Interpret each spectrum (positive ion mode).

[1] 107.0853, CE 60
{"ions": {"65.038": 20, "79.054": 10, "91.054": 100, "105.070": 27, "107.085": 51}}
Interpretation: Composition C8H11+; not identified further. (p = 1.00). Retention 5.4 min.
Peaks: m/z 107.085 C8H11+ precursor; m/z 91.054 C7H7+ (CH4 lost); m/z 79.054 C6H7+ (C2H4 lost); m/z 65.038 C5H5+ (C3H6 lost)

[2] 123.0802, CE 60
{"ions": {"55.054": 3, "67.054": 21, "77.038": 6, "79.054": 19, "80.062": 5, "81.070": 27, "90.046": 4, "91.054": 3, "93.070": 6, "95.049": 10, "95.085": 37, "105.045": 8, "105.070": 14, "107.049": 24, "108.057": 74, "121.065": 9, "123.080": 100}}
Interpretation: Composition C8H11O+; not identified further. (p = 1.00). Retention 5.4 min.
Peaks: m/z 123.080 C8H11O+ precursor; m/z 108.057 C7H8O+•; m/z 107.049 C7H7O+ (CH4 lost); m/z 105.070 C8H9+ (H2O lost); m/z 95.085 C7H11+ (CO lost); m/z 95.049 C6H7O+ (C2H4 lost); m/z 93.070 C7H9+ (CH2O lost); m/z 91.054 C7H7+ (CH4O lost); m/z 81.070 C6H9+ (C2H2O lost); m/z 79.054 C6H7+ (C2H4O lost); m/z 77.038 C6H5+ (C2H6O lost); m/z 67.054 C5H7+ (C3H4O lost)

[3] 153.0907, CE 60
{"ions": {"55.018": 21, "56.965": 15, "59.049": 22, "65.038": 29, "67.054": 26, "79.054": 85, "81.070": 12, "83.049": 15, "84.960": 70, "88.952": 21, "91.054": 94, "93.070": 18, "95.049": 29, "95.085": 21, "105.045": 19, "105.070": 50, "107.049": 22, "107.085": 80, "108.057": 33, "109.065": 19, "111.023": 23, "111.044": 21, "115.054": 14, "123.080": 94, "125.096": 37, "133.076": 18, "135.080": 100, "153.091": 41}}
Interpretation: Composition C9H13O2+; not identified further. (p = 1.00). Retention 5.4 min.
Peaks: m/z 153.091 C9H13O2+ precursor; m/z 135.080 C9H11O+ (H2O lost); m/z 125.096 C8H13O+ (CO lost); m/z 123.080 C8H11O+ (CH2O lost); m/z 111.044 C6H7O2+ (C3H6 lost); m/z 109.065 C7H9O+ (C2H4O lost); m/z 108.057 C7H8O+•; m/z 107.085 C8H11+ (CH2O2 lost); m/z 107.049 C7H7O+ (C2H6O lost); m/z 105.070 C8H9+ (CH4O2 lost); m/z 95.085 C7H11+ (C2H2O2 lost); m/z 95.049 C6H7O+ (C3H6O lost); m/z 93.070 C7H9+ (C2H4O2 lost); m/z 91.054 C7H7+ (C2H6O2 lost); m/z 83.049 C5H7O+ (C4H6O lost); m/z 81.070 C6H9+ (C3H4O2 lost); m/z 79.054 C6H7+ (C3H6O2 lost); m/z 67.054 C5H7+ (C4H6O2 lost); m/z 65.038 C5H5+ (C4H8O2 lost); m/z 59.049 C3H7O+ (C6H6O lost); m/z 55.018 C3H3O+ (C6H10O lost)

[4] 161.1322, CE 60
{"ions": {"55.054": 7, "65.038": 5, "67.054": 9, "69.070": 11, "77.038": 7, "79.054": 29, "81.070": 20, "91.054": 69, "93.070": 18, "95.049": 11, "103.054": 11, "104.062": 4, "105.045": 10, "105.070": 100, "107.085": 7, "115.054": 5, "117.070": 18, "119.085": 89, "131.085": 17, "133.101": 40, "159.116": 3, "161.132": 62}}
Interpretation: Composition C12H17+; not identified further. (p = 0.99). Retention 5.4 min.
Peaks: m/z 161.132 C12H17+ precursor; m/z 133.101 C10H13+ (C2H4 lost); m/z 131.085 C10H11+ (C2H6 lost); m/z 119.085 C9H11+ (C3H6 lost); m/z 117.070 C9H9+ (C3H8 lost); m/z 107.085 C8H11+ (C4H6 lost); m/z 105.070 C8H9+ (C4H8 lost); m/z 103.054 C8H7+ (C4H10 lost); m/z 93.070 C7H9+ (C5H8 lost); m/z 91.054 C7H7+ (C5H10 lost); m/z 81.070 C6H9+ (C6H8 lost); m/z 79.054 C6H7+ (C6H10 lost); m/z 77.038 C6H5+ (C6H12 lost); m/z 69.070 C5H9+ (C7H8 lost); m/z 67.054 C5H7+ (C7H10 lost); m/z 65.038 C5H5+ (C7H12 lost); m/z 55.054 C4H7+

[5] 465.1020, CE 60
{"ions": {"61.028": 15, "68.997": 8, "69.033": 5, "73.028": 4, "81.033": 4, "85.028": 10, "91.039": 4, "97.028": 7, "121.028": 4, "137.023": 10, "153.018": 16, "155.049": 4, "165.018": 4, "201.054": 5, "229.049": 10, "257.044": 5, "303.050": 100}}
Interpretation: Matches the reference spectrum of Hyperoside. Formula C21H20O12, ion [M+H]+, structure O=c1c(OC2OC(CO)C(O)C(O)C2O)c(-c2ccc(O)c(O)c2)oc2cc(O)cc(O)c12. No standard was run, so an isomer is possible. Compound class: Phenylpropanoids and polyketides / Flavonoids. Retention 5.5 min.
Peaks: m/z 303.050 C15H11O7+; m/z 257.044 C14H9O5+; m/z 229.049 C13H9O4+; m/z 201.054 C12H9O3+; m/z 165.018 C8H5O4+; m/z 155.049 C11H7O+; m/z 153.018 C7H5O4+; m/z 137.023 C7H5O3+; m/z 121.028 C7H5O2+; m/z 97.028 C5H5O2+; m/z 91.039 C3H7O3+; m/z 85.028 C4H5O2+; m/z 81.033 C5H5O+; m/z 73.028 C3H5O2+; m/z 69.033 C4H5O+; m/z 68.997 C3HO2+; m/z 61.028 C2H5O2+

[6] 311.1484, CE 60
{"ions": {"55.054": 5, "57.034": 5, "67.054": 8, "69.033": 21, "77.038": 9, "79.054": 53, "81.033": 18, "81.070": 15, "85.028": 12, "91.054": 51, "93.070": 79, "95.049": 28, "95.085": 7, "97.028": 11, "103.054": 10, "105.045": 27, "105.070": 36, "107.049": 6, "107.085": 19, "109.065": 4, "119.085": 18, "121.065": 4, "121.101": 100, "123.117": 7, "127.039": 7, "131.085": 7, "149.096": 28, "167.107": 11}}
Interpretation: Composition C16H23O6+; not identified further. (p = 0.99). Retention 5.4 min.
Peaks: m/z 167.107 C10H15O2+; m/z 149.096 C10H13O+; m/z 131.085 C10H11+; m/z 127.039 C6H7O3+; m/z 123.117 C9H15+; m/z 121.101 C9H13+; m/z 121.065 C8H9O+; m/z 119.085 C9H11+; m/z 109.065 C7H9O+; m/z 107.085 C8H11+; m/z 105.070 C8H9+; m/z 103.054 C8H7+; m/z 97.028 C5H5O2+; m/z 95.085 C7H11+; m/z 95.049 C6H7O+; m/z 93.070 C7H9+; m/z 91.054 C7H7+; m/z 85.028 C4H5O2+; m/z 81.070 C6H9+; m/z 81.033 C5H5O+; m/z 79.054 C6H7+; m/z 77.038 C6H5+; m/z 69.033 C4H5O+; m/z 67.054 C5H7+; m/z 57.034 C3H5O+; m/z 55.054 C4H7+

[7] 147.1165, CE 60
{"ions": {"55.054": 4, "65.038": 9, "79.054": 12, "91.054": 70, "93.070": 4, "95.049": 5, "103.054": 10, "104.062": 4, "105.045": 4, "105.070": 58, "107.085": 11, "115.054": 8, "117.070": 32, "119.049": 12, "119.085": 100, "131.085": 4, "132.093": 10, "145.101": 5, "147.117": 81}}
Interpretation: Composition C11H15+; not identified further. (p = 1.00). Retention 5.4 min.
Peaks: m/z 147.117 C11H15+ precursor; m/z 119.085 C9H11+ (C2H4 lost); m/z 117.070 C9H9+ (C2H6 lost); m/z 107.085 C8H11+ (C3H4 lost); m/z 105.070 C8H9+ (C3H6 lost); m/z 103.054 C8H7+ (C3H8 lost); m/z 91.054 C7H7+ (C4H8 lost); m/z 79.054 C6H7+ (C5H8 lost); m/z 65.038 C5H5+ (C6H10 lost)

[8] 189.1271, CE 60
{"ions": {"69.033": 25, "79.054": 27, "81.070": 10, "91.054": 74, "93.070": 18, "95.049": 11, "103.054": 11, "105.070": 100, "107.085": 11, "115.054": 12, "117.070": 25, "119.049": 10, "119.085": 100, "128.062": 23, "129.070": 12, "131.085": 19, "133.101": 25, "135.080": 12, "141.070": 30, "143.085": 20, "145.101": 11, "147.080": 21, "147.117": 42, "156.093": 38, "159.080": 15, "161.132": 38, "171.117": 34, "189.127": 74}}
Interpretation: Composition C13H17O+; not identified further. (p = 1.00). Retention 5.4 min.
Peaks: m/z 189.127 C13H17O+ precursor; m/z 171.117 C13H15+ (H2O lost); m/z 161.132 C12H17+ (CO lost); m/z 159.080 C11H11O+ (C2H6 lost); m/z 156.093 C12H12+•; m/z 147.117 C11H15+ (C2H2O lost); m/z 147.080 C10H11O+ (C3H6 lost); m/z 145.101 C11H13+ (C2H4O lost); m/z 143.085 C11H11+ (C2H6O lost); m/z 141.070 C11H9+ (C2H8O lost); m/z 135.080 C9H11O+ (C4H6 lost); m/z 133.101 C10H13+ (C3H4O lost); m/z 131.085 C10H11+ (C3H6O lost); m/z 129.070 C10H9+ (C3H8O lost); m/z 128.062 C10H8+•; m/z 119.085 C9H11+ (C4H6O lost); m/z 119.049 C8H7O+ (C5H10 lost); m/z 117.070 C9H9+ (C4H8O lost); m/z 115.054 C9H7+ (C4H10O lost); m/z 107.085 C8H11+ (C5H6O lost); m/z 105.070 C8H9+ (C5H8O lost); m/z 103.054 C8H7+ (C5H10O lost); m/z 95.049 C6H7O+ (C7H10 lost); m/z 93.070 C7H9+ (C6H8O lost); m/z 91.054 C7H7+ (C6H10O lost); m/z 81.070 C6H9+; m/z 79.054 C6H7+; m/z 69.033 C4H5O+

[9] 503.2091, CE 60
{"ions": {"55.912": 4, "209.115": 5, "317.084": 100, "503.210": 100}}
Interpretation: Likely formula C21H36O12 ([M+Na]+, ion C21H36NaO12+). (p = 0.99). Retention 5.4 min.
Peaks: m/z 503.210 C21H36NaO12+ precursor; m/z 317.084 C11H18NaO9+; m/z 209.115 C10H18NaO3+

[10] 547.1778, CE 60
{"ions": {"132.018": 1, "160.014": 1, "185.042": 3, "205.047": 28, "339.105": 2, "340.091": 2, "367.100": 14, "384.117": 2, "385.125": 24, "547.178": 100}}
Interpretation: Likely formula C25H32O12 ([M+Na]+, ion C25H32NaO12+). (p = 0.97). Retention 5.5 min.
Peaks: m/z 547.178 C25H32NaO12+ precursor; m/z 385.125 C19H22NaO7+; m/z 367.100 C15H20NaO9+; m/z 339.105 C14H20NaO8+; m/z 205.047 C9H10NaO4+; m/z 185.042 C6H10NaO5+

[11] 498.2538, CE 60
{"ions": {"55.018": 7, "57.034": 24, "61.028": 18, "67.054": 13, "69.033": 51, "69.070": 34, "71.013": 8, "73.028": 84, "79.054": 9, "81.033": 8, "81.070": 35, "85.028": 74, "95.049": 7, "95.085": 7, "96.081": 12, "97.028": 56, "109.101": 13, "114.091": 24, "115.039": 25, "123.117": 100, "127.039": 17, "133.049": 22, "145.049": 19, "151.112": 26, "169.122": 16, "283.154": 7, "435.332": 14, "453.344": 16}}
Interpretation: Composition C21H40NO12+; not identified further. (p = 0.98). Retention 5.4 min.
Peaks: m/z 169.122 C10H17O2+; m/z 151.112 C10H15O+; m/z 145.049 C6H9O4+; m/z 133.049 C5H9O4+; m/z 127.039 C6H7O3+; m/z 123.117 C9H15+; m/z 115.039 C5H7O3+; m/z 109.101 C8H13+; m/z 97.028 C5H5O2+; m/z 95.085 C7H11+; m/z 95.049 C6H7O+; m/z 85.028 C4H5O2+; m/z 81.070 C6H9+; m/z 81.033 C5H5O+; m/z 79.054 C6H7+; m/z 73.028 C3H5O2+; m/z 71.013 C3H3O2+; m/z 69.070 C5H9+; m/z 69.033 C4H5O+; m/z 67.054 C5H7+; m/z 61.028 C2H5O2+; m/z 57.034 C3H5O+; m/z 55.018 C3H3O+

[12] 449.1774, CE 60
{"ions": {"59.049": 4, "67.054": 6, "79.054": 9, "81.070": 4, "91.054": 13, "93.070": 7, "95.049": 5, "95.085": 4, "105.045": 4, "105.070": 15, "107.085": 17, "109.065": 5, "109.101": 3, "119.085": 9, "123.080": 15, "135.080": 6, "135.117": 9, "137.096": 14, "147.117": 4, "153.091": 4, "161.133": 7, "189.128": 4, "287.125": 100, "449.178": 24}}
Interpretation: Likely formula C21H30O9 ([M+Na]+, ion C21H30NaO9+). (p = 0.98). Retention 5.4 min.
Peaks: m/z 449.178 C21H30NaO9+ precursor; m/z 287.125 C15H20NaO4+; m/z 161.133 C12H17+; m/z 147.117 C11H15+; m/z 137.096 C9H13O+; m/z 135.117 C10H15+; m/z 135.080 C9H11O+; m/z 123.080 C8H11O+; m/z 119.085 C9H11+; m/z 109.065 C7H9O+; m/z 107.085 C8H11+; m/z 105.070 C8H9+; m/z 95.049 C6H7O+; m/z 93.070 C7H9+; m/z 91.054 C7H7+; m/z 79.054 C6H7+; m/z 67.054 C5H7+; m/z 59.049 C3H7O+

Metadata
Mass spectrometer: Thermo Q Exactive Orbitrap
Method: positive mode
Run type: pooled QC
Sample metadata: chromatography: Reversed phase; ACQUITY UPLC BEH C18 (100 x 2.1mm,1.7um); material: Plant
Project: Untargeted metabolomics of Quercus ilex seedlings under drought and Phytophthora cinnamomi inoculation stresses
